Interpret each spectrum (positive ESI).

add_spectrum(title=1, pepmass=545.3838, precursorCharge="1+", ce=27.5, mass=[55.0551,67.0551,79.0549,81.0342,81.0706,83.0863,91.0548,93.0704,95.0861,105.0703,107.0859,119.0859,121.1016,131.0856,193.1225,211.1330,527.3728,545.3840], intensity=[368,702,601,409,575,226,457,515,384,443,321,276,216,240,323,298,304,999], ion=["C4H7+","C5H7+","C6H7+","C5H5O+","C6H9+","C6H11+","C7H7+","C7H9+","C7H11+","C8H9+","C8H11+","C9H11+","C9H13+","C10H11+","C12H17O2+","C12H19O3+","C33H51O5+ (H2O lost)","C33H53O6+ precursor"])
Result: The ion is C33H53O6+.

add_spectrum(title=2, pepmass=545.3839, precursorCharge="1+", ce=27.5, mass=[55.0551,67.0551,79.0550,81.0342,81.0706,83.0863,85.0290,91.0549,93.0705,95.0498,95.0861,105.0704,107.0860,119.0859,121.1016,193.1225,211.1331,545.3839], intensity=[246,620,601,438,600,225,214,459,522,209,324,298,291,260,271,476,439,999], ion=["C4H7+","C5H7+","C6H7+","C5H5O+","C6H9+","C6H11+","C4H5O2+","C7H7+","C7H9+","C6H7O+","C7H11+","C8H9+","C8H11+","C9H11+","C9H13+","C12H17O2+","C12H19O3+","C33H53O6+ precursor"])
Result: The ion is C33H53O6+.

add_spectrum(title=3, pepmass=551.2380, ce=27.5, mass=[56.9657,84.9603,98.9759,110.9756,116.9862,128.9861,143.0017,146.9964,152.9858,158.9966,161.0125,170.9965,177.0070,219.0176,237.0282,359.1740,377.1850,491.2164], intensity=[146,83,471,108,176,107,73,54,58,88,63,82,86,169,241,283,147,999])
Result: Unassigned.

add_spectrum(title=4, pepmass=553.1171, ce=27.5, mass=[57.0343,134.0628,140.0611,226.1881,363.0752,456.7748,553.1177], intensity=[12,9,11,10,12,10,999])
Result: Unassigned.

add_spectrum(title=5, pepmass=556.2027, precursorCharge="1+", ce=27.5, mass=[69.0344,81.0342,91.0548,99.0446,105.0703,124.1123,127.0391,133.1013,153.0182,161.0962,163.1119,178.0498,179.1065,189.0908,206.0449,271.0601,323.1501,351.1436], intensity=[169,194,159,386,999,214,178,691,181,987,232,295,260,249,434,167,158,224], ion=["C4H5O+","C5H5O+","C7H7+","C5H7O2+","C8H9+","","C6H7O3+","C10H13+","C7H5O4+","C11H13O+","C11H15O+","C9H8NO3+","C11H15O2+","C12H13O2+","C10H8NO4+","C15H11O5+","C17H23O6+","C18H23O7+"])
Result: The ion is C25H34NO13+.

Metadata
Study organism: Punica granatum
Acquired on: Q Exactive
Dataset: Reference metabolome of Punica granatum, several tissues, redundant spectra removed
